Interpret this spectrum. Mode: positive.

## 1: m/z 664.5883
664.590, 100.0 <C41H78NO5+ (precursor)>
664.583, 63.3 <C41H78NO5+ (precursor)>
629.555, 17.9 <C41H73O4+>
629.537, 8.7
367.327, 8.7
337.271, 8.7 <C21H37O3+>
ID: C41H78NO5+; most likely C41H74O5 as [M+NH4]+. No structure assigned. Retention 14.0 min.

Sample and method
Organism or sample type: Homo sapiens
Preparation in this study: Plasma lipid extraction; UPLC (ACQUITY H-Class) coupled to TripleTOF 5600 mass spectrometer.
Clinical group: healthy control
Material: plasma
Dataset: Comparable plasma lipid changes in patients with high-grade cervical intraepithelial neoplasia and patients with cervical cancer
Repository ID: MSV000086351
